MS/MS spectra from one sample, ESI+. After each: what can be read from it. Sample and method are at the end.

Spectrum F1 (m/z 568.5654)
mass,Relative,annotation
266.2850,0.06,C18H36N+
284.2941,0.20,C18H38NO+
532.5488,0.05,C36H70NO+ (2 H2O lost)
550.5555,0.89,C36H72NO2+ (H2O lost)
551.5486,0.18,
568.5690,1.00,C36H74NO3+ precursor
Result: Tentative: Cer 36:0;O2 (C36H73NO3, [M+H]+). Only the total of carbons and double bonds is known. Belongs to ceramide. tR 461 s.

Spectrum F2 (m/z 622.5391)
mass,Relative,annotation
257.2267,0.09,C19H29+
275.2370,0.14,C19H31O+
299.2581,0.21,C18H35O3+
313.2745,1.00,C19H37O3+
339.2906,0.05,C21H39O3+
349.2738,0.16,C22H37O3+
353.3060,0.04,C22H41O3+
587.5030,0.45,C38H67O4+ (H2O + NH3 lost)
605.5127,0.17,C38H69O5+ (NH3 lost)
622.5416,0.50,
Result: Head-group and chain ions give diacylglycerol: DG 16:0_19:3, C38H68O5, [M+NH4]+. tR 464 s.

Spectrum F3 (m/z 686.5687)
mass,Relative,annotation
311.2603,0.09,C19H35O3+
313.2743,0.45,C19H37O3+
321.2572,0.03,C24H33+
337.2748,0.03,C21H37O3+
339.2849,0.22,
361.2783,0.04,
363.2910,0.14,C23H39O3+
365.3067,0.15,C23H41O3+
387.2892,0.08,C25H39O3+
389.3051,0.03,C25H41O3+
413.3061,0.15,C27H41O3+
415.3223,0.05,C27H43O3+
651.5316,0.24,
669.5455,0.55,C43H73O5+ (NH3 lost)
686.5715,1.00,C43H76NO5+ precursor
Result: Lipid: DG 40:6 (C43H72O5, [M+NH4]+). tR 467 s.

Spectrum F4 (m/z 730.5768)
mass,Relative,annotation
100.1139,0.05,
184.0740,1.00,C5H15NO4P+
294.3202,0.12,
311.2612,0.57,
339.2894,0.88,C21H39O3+
339.3160,0.05,
392.2946,0.46,
420.3259,0.57,C22H47NO4P+
426.8174,0.07,
426.8425,0.04,
427.3368,0.04,C25H48O3P+
589.5002,0.06,C34H70O5P+
589.5517,0.74,
712.5613,0.08,C41H79NO6P+ (H2O lost)
728.2057,0.07,
728.2535,0.06,
Result: Composition C41H81NO7P+; not identified further. Likely class: Glycerophospholipids. Estimated probability 1.00. tR 472 s.

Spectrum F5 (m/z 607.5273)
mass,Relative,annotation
262.2570,0.03,
263.2545,0.04,
311.2595,0.03,C19H35O3+
313.2791,0.06,
325.2735,0.29,C20H37O3+
327.2920,0.07,C20H39O3+
339.2894,0.65,C21H39O3+
353.3105,0.09,
571.5665,0.07,
589.5188,0.71,C38H69O4+ (H2O lost)
589.5720,0.27,
607.5302,1.00,C38H71O5+ precursor
Result: Ion C38H71O5+, likely [M+H]+ of C38H70O5; structure open. Likely class: Glycerolipids. Estimated probability 0.98. tR 474 s.

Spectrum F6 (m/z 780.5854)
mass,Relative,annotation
184.0738,0.01,C5H15NO4P+
203.1834,0.02,
322.3545,0.01,
335.3342,0.02,C23H43O+
361.2752,0.29,C23H37O3+
420.3250,0.15,
484.2836,0.02,C25H43NO6P+
597.4888,0.01,
639.5687,0.11,
721.4755,0.01,
778.0810,0.01,
780.5909,1.00,C45H83NO7P+ precursor
Result: Ion C45H83NO7P+, likely [M+H]+ of C45H82NO7P; structure open. Likely class: Glycerophospholipids. Estimated probability 1.00. tR 477 s.

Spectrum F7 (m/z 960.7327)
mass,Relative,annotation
250.2532,0.07,C17H32N+
264.2720,0.09,
600.6066,0.12,C41H78NO+
618.6146,0.86,
636.6332,0.15,C41H82NO3+
780.6722,0.07,C47H90NO7+
942.7208,0.98,C53H100NO12+ (H2O lost)
960.7324,1.00,C53H102NO13+ precursor
Result: Ion C53H102NO13+, likely [M+H]+ of C53H101NO13; structure open. Likely class: Sphingolipids. Estimated probability 1.00. tR 478 s.

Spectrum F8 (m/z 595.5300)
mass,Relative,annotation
264.2689,0.08,
265.2694,0.10,
313.2747,0.66,C19H37O3+
339.2906,0.54,C21H39O3+
577.5198,1.00,C37H69O4+ (H2O lost)
595.5300,0.51,C37H71O5+ precursor
Result: Composition C37H71O5+; not identified further. Likely class: Glycerolipids. Estimated probability 1.00. tR 479 s.

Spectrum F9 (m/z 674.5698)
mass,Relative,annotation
283.2411,0.06,C21H31+
301.2527,0.11,C21H33O+
325.2718,0.11,
327.2884,0.10,C20H39O3+
339.2899,1.00,C21H39O3+
351.2841,0.04,
375.2881,0.17,C24H39O3+
387.2932,0.05,C25H39O3+
639.5330,0.33,C42H71O4+ (H2O + NH3 lost)
657.5435,0.23,C42H73O5+ (NH3 lost)
674.5710,0.83,C42H76NO5+ precursor
Result: Level 3: DG 18:1_21:4 | C42H72O5 | [M+NH4]+. tR 483 s.

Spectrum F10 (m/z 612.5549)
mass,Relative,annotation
265.2546,0.04,C18H33O+
311.2599,0.34,C19H35O3+
313.2745,0.98,C19H37O3+
339.2904,0.89,C21H39O3+
341.3063,0.56,C21H41O3+
577.5183,1.00,C37H69O4+ (H2O + NH3 lost)
595.5299,0.11,C37H71O5+ (NH3 lost)
612.5551,0.14,C37H74NO5+ precursor
Result: [M+NH4]+ of DG 34:1, C37H70O5 (rule-based lipid annotation). tR 486 s.

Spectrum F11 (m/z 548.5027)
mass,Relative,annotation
107.0497,0.25,C7H7O+
149.0602,0.67,C9H9O2+
163.1116,0.12,C11H15O+
167.0705,0.34,C9H11O3+
205.1223,0.06,C13H17O2+
219.1739,0.06,C15H23O+
419.3525,1.00,C27H47O3+
475.4143,0.91,C31H55O3+ (C4H11N lost)
531.4749,0.19,
548.5037,0.52,C35H66NO3+ precursor
Result: Composition C35H66NO3+; not identified further. Likely class: Fatty Acyls. Estimated probability 1.00. tR 491 s.

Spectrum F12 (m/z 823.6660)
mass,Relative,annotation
640.5993,0.14,
764.5914,0.27,C43H84NNaO6P+ (C3H9N lost)
823.6653,1.00,C46H93N2NaO6P+ precursor
Result: Lipid SM 41:1;O2 (C46H93N2O6P, [M+Na]+); chains and positions are not fixed. Estimated probability 0.95. tR 493 s.

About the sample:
Organism: Homo sapiens
Material: cultured liver cells
Method: positive mode QTOF
Strain: Huh-7
Title: Metabolomics Workbench ST000665 - GNPS - Nonalcoholic fatty liver disease (NAFLD) Studies
Keywords: Metabolomics Workbench, ST000665, MS analysis
MassIVE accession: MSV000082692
